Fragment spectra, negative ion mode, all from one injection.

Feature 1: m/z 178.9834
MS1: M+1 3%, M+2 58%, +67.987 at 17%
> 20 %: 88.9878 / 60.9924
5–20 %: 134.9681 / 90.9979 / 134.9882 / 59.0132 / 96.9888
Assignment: No confident match or formula. Elutes at 2.7 min. CE 40.

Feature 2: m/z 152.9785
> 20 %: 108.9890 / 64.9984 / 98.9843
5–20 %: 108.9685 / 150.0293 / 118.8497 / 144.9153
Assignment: Unassigned. Elutes at 2.8 min. CE 40.

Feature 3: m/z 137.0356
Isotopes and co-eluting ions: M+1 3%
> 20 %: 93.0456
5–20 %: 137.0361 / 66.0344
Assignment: Main product ions: 93.0456 C5H5N2-, 66.0344 C4H4N-. C6H5N2O2-; most likely C6H6N2O2 as [M-H]-. No structure assigned. Elutes at 2.9 min. CE 40.
Candidates for C6H6N2O2 [M-H]-, with the chance of each: Urocanic acid, O=C(O)C=Cc1cnc[nH]1 (0.24) | 2-aminonicotinic acid, Nc1ncccc1C(=O)O (0.06) | 2-(2H-pyrimidin-5-ylidene)acetic acid, O=C(O)C=C1C=NCN=C1 (0.05) | 1H-1,4-diazepine-2-carboxylic acid, O=C(O)C1=CN=CC=CN1 (0.04) | something else (0.61)

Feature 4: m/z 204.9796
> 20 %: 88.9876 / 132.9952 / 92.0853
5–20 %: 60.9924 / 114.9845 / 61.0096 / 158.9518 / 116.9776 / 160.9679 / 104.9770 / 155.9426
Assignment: No annotation. Elutes at 2.9 min. CE 40.

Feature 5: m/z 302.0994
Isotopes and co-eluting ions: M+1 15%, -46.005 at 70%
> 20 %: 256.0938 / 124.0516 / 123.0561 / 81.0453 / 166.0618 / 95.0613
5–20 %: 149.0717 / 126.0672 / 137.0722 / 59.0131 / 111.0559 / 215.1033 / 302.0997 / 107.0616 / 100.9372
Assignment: Peaks explained: 256.0938 C10H14N3O5-, 124.0516 C5H6N3O-. Composition C11H16N3O7-; not identified further. Elutes at 2.9 min. CE 40.

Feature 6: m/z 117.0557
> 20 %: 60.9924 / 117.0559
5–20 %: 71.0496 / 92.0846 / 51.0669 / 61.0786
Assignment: Composition C5H9O3-; not identified further. Elutes at 3.1 min. CE 40.

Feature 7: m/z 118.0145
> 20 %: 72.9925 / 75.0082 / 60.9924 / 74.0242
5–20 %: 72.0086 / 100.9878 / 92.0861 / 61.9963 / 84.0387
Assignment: Fragments: 75.0082 C2H3O3-, 72.9925 C2HO3-, 60.9924 CHO3-. Composition C3H4NO4-; not identified further. Elutes at 3.3 min. CE 40.

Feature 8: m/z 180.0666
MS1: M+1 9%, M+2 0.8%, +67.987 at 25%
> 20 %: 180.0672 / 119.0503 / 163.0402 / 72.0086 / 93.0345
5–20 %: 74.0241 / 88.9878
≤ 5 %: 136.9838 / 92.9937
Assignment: Fragment formulas: 163.0402 C9H7O3-, 119.0503 C8H7O-. C9H11NO3, seen as [M-H]-. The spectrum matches Tyrosine, NC(Cc1ccc(O)cc1)C(=O)O (MSI level 2). Elutes at 3.4 min. CE 40.

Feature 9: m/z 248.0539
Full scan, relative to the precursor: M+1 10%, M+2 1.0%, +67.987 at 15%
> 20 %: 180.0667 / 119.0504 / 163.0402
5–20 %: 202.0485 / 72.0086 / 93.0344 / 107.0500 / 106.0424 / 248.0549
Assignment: Composition C10H11NNaO5-; not identified further. Another ion of the same compound would help confirm this. Elutes at 3.4 min. CE 40.

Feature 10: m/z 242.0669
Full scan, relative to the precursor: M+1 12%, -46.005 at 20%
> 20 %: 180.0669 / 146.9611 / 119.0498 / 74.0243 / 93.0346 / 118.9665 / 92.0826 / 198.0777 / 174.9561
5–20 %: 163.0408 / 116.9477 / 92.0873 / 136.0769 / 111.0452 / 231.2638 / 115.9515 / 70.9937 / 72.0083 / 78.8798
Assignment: Fragments: 180.0669 C9H10NO3-, 119.0498 C8H7O-. Composition C10H12NO6-; not identified further. Class: Carboxylic acids and derivatives. Elutes at 3.4 min. CE 40.

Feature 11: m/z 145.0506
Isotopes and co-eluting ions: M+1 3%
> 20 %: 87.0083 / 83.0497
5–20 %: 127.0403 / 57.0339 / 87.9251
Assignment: Fragment formulas: 127.0403 C6H7O3-, 87.0083 C3H3O3-, 83.0497 C5H7O-, 57.0339 C3H5O-. Composition C6H9O4-; not identified further. Elutes at 3.7 min. CE 40.

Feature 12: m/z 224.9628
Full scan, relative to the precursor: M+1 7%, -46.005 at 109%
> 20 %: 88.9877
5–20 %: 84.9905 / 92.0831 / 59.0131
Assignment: Composition C6H6ClO5S-; not identified further. Another ion of the same compound would help confirm this. Elutes at 3.8 min. CE 40.

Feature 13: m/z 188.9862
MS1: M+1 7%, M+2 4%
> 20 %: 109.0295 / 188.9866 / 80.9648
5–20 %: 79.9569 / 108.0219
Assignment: Main product ions: 109.0295 C6H5O2-, 80.9648 HO3S-. Composition C6H5O5S-; not identified further. Elutes at 4.0 min. CE 40.

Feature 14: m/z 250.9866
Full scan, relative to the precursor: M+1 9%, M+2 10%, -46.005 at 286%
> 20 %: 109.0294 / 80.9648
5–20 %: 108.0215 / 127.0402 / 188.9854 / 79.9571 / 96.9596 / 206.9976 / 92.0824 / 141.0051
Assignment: Fragments: 109.0294 C6H5O2-, 80.9648 HO3S-. Composition C7H7O8S-; not identified further. Elutes at 4.0 min. CE 40.

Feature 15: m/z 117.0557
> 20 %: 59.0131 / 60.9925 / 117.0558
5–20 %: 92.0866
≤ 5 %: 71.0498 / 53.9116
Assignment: Peaks explained: 71.0498 C4H7O-, 60.9925 CHO3-, 59.0131 C2H3O2-. Composition C5H9O3-; not identified further. Elutes at 4.0 min. CE 40.

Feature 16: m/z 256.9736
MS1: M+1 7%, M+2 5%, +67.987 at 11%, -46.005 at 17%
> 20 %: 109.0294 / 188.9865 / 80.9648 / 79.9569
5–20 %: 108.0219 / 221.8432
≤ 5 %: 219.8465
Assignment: Composition C7H6NaO7S-; not identified further. Another ion of the same compound would help confirm this. Elutes at 4.1 min. CE 40.

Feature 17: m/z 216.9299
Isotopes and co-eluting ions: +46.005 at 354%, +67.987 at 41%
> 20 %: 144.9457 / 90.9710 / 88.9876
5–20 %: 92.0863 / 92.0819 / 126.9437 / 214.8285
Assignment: No confident match or formula. Elutes at 4.2 min. CE 40.

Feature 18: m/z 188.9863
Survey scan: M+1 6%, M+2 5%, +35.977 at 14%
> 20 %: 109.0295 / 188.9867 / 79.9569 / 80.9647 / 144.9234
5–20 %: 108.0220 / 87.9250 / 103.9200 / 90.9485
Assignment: Peaks explained: 109.0295 C6H5O2-, 80.9647 HO3S-. C6H5O5S-; most likely C6H6O5S as [M-H]-. No structure assigned. Elutes at 4.4 min. CE 40.
Candidates for C6H6O5S [M-H]-, with the chance of each: Quinol sulfate, O=S(=O)(O)Oc1ccc(O)cc1 (0.23) | 1-hydroxy-6-oxocyclohexa-2,4-diene-1-sulfonic acid, O=C1C=CC=CC1(O)S(=O)(=O)O (0.13) | Pyrocatechol sulfate, O=S(=O)(O)Oc1ccccc1O (0.09) | 2,5-dioxocyclohex-3-ene-1-sulfonic acid, O=C1C=CC(=O)C(S(=O)(=O)O)C1 (0.05) | 1-hydroxy-4-oxocyclohexa-2,5-diene-1-sulfonic acid, O=C1C=CC(O)(S(=O)(=O)O)C=C1 (0.03) | something else (0.47)

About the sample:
Source: Canis lupus familiaris
Instrument: Thermo Q Exactive Orbitrap
Material: serum
Sample: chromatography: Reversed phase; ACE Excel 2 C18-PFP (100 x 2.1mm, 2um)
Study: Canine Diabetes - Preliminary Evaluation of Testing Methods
